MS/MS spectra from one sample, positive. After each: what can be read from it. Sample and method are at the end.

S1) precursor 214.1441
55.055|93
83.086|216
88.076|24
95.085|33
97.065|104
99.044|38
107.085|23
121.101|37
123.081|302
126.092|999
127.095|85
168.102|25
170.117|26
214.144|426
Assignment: Composition C11H20NO3+; not identified further. Estimated probability 0.99. RT 208 s.
Peak assignments: 214.144 precursor; 126.092 C7H12NO+ loss of C4H8O2; 123.081 C8H11O+ loss of C3H9NO2; 97.065 C6H9O+; 83.086 C6H11+; 55.055 C4H7+

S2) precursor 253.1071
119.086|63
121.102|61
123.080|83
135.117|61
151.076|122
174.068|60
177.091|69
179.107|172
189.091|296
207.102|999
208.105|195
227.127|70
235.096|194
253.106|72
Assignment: Ion C13H17O5+, likely [M+H]+ of C13H16O5; structure open. Estimated probability 0.97. RT 209 s.
Peak assignments: 253.106 precursor; 235.096 C13H15O4+ loss of H2O; 207.102 C12H15O3+ loss of CH2O2; 189.091 C12H13O2+ loss of CH2O2 + H2O; 179.107 C11H15O2+ loss of C2H2O3; 177.091 C11H13O2+ loss of C2H4O3; 151.076 C9H11O2+; 135.117 C10H15+; 123.080 C8H11O+; 121.102 C9H13+; 119.086 C9H11+
Chance of each structure for C13H16O5 [M+H]+: 0.16 Calopin, Cc1ccc(C2C(C)COC(=O)C2O)c(O)c1O; 0.84 none of these

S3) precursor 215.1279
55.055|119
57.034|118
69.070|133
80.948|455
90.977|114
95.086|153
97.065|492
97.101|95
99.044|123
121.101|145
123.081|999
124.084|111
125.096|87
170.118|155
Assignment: Ion C11H19O4+, likely [M+H]+ of C11H18O4; structure open. Estimated probability 0.94. RT 212 s.
Peak assignments: 125.096 C8H13O+ loss of C3H6O3; 123.081 C8H11O+ loss of C3H8O3; 121.101 C9H13+ loss of C2H6O4; 99.044 C5H7O2+; 97.101 C7H13+; 97.065 C6H9O+; 95.086 C7H11+; 69.070 C5H9+; 57.034 C3H5O+; 55.055 C4H7+

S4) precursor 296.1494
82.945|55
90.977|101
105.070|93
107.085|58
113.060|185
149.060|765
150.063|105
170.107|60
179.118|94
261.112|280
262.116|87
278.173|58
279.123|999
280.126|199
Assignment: Ion C15H22NO5+, likely [M+NH4]+ of C15H18O5; structure open. Estimated probability 0.96. RT 212 s.
Peak assignments: 279.123 C15H19O5+ loss of NH3; 261.112 C15H17O4+ loss of H2O + NH3; 149.060 C9H9O2+; 113.060 C6H9O2+; 107.085 C8H11+; 105.070 C8H9+
Chance of each structure for C15H18O5 [M+NH4]+: 0.12 CC(CC(=O)CC(C)c1ccc(C(=O)O)cc1)C(=O)O (in silico); 0.88 none of these

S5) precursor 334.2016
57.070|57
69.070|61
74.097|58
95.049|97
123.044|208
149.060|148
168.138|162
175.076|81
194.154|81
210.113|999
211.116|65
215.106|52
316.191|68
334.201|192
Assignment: Composition C19H28NO4+; not identified further. Estimated probability 0.99. RT 213 s.
Peak assignments: 334.201 precursor; 316.191 C19H26NO3+ loss of H2O; 215.106 C14H15O2+; 210.113 C11H16NO3+; 194.154 C12H20NO+; 175.076 C11H11O2+; 168.138 C10H18NO+; 149.060 C9H9O2+; 123.044 C7H7O2+; 95.049 C6H7O+; 74.097 C4H12N+; 69.070 C5H9+; 57.070 C4H9+

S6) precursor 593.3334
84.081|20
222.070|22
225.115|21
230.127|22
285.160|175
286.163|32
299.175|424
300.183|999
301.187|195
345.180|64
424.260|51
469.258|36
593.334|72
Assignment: Ion C33H45N4O6+, likely [M+H]+ of C33H44N4O6; structure open. Likely class: Tetrapyrroles and derivatives. Estimated probability 0.95. RT 213 s.
Peak assignments: 593.334 precursor; 424.260 C25H34N3O3+; 345.180 C19H25N2O4+; 300.183 C18H24N2O2+•; 299.175 C18H23N2O2+; 285.160 C17H21N2O2+
Chance of each structure for C33H44N4O6 [M+H]+: 0.49 Urobilinogen, CCC1=C(C)C(Cc2[nH]c(Cc3[nH]c(CC4NC(=O)C(C)=C4CC)c(C)c3CCC(=O)O)c(CCC(=O)O)c2C)NC1=O; 0.04 CCC=C(C)C(Cc1[nH]c(C=C2N=C(CC3NC(=O)C(C)=C3CC)C(C)=C2CCC(=O)O)c(CCC(=O)O)c1C)NC=O; 0.47 none of these

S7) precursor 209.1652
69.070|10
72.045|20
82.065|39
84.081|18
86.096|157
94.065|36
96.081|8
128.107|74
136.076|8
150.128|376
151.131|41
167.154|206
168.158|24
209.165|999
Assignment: Composition C12H21N2O+; not identified further. Estimated probability 0.97. RT 213 s.
Peak assignments: 209.165 precursor; 167.154 C10H19N2+ loss of C2H2O; 150.128 C10H16N+ loss of C2H5NO; 128.107 C7H14NO+ loss of C5H7N; 94.065 C6H8N+; 86.096 C5H12N+; 84.081 C5H10N+; 82.065 C5H8N+; 72.045 C3H6NO+

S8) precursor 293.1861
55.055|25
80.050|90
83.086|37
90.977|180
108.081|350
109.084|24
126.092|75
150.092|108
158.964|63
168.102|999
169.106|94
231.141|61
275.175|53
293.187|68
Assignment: Composition C16H25N2O3+; not identified further. Estimated probability 0.98. RT 213 s.
Peak assignments: 293.187 precursor; 275.175 C16H23N2O2+ loss of H2O; 168.102 C9H14NO2+; 150.092 C9H12NO+; 126.092 C7H12NO+; 108.081 C7H10N+; 80.050 C5H6N+

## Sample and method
Source: Homo sapiens
Instrument: Q Exactive
Preparation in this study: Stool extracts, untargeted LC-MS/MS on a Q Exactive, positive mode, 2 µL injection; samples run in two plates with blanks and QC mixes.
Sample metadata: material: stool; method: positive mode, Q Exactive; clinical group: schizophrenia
Data set: Schizophrenia and aging study
